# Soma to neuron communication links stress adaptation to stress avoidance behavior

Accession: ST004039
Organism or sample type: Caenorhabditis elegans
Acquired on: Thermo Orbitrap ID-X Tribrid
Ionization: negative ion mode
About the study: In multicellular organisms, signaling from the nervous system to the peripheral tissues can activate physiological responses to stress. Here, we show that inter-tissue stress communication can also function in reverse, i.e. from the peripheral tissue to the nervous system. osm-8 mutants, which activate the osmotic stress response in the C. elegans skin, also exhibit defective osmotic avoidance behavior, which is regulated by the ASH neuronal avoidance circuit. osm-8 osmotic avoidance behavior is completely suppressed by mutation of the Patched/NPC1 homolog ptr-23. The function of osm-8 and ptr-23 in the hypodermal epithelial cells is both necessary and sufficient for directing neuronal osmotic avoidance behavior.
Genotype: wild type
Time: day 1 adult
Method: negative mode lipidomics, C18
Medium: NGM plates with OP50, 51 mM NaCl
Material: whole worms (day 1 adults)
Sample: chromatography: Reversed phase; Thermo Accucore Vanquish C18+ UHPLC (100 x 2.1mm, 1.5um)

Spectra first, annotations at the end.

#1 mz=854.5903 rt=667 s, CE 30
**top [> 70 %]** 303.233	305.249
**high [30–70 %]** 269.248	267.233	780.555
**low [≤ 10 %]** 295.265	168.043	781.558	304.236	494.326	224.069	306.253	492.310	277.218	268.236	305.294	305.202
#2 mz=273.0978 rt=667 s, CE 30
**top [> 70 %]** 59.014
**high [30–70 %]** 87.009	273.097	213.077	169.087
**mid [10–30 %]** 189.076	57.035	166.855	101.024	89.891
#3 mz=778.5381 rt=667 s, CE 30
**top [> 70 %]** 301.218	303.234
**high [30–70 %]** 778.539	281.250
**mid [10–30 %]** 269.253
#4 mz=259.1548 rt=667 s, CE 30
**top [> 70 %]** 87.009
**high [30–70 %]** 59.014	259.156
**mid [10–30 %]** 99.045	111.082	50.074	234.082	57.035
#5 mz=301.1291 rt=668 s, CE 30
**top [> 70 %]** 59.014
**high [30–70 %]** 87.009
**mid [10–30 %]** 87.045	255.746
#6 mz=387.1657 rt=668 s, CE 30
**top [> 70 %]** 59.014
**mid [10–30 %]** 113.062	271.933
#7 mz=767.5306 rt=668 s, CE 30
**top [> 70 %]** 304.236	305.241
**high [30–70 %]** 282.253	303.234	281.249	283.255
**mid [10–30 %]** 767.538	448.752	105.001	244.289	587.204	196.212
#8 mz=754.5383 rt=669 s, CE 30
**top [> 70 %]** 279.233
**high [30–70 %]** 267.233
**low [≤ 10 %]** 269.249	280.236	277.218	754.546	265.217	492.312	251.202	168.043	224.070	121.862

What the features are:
1 (854.5903): Lipid: PC 37:4 (C45H82NO8P, [M+CH3COO]-). Sum composition; the individual chains are not resolved.
Peaks: 780.555 C44H79NO8P- (loss of C3H6O2); 494.326 C24H49NO7P-; 305.249 C20H33O2-; 303.233 C20H31O2-; 295.265 C19H35O2-; 269.248 C17H33O2-; 267.233 C17H31O2-; 224.069 C7H15NO5P-; 168.043 C4H11NO4P-
2 (273.0978): Ion formula C12H17O7-; adduct and structure open.
Peaks: 273.097 precursor; 213.077 C10H13O5- (loss of C2H4O2); 189.076 C8H13O5- (loss of C4H4O2); 169.087 C9H13O3- (loss of C3H4O4); 101.024 C4H5O3- (loss of C8H12O4); 87.009 C3H3O3- (loss of C9H14O4); 59.014 C2H3O2-; 57.035 C3H5O-
3 (778.5381): Ion C44H77NO8P-, likely [M-H]- of C44H78NO8P; structure open. Class: Glycerophospholipids.
Peaks: 778.539 precursor; 303.234 C20H31O2-; 301.218 C20H29O2-; 281.250 C18H33O2-
4 (259.1548): Ion formula C13H23O5-; adduct and structure open.
Peaks: 259.156 precursor; 111.082 C7H11O- (loss of C6H12O4); 99.045 C5H7O2- (loss of C8H16O3); 87.009 C3H3O3- (loss of C10H20O2); 59.014 C2H3O2-; 57.035 C3H5O-
5 (301.1291): Ion formula C14H21O7-; adduct and structure open.
Peaks: 87.045 C4H7O2-; 87.009 C3H3O3-; 59.014 C2H3O2-
6 (387.1657): Ion formula C18H27O9-; adduct and structure open.
Peaks: 113.062 C6H9O2-; 59.014 C2H3O2-
7 (767.5306): Unknown.
8 (754.5383): Ion C42H77NO8P-, likely [M-H]- of C42H78NO8P; structure open. Class: Glycerophospholipids.
Peaks: 754.546 precursor; 279.233 C18H31O2-; 277.218 C18H29O2-; 269.249 C17H33O2-; 267.233 C17H31O2-; 265.217 C17H29O2-
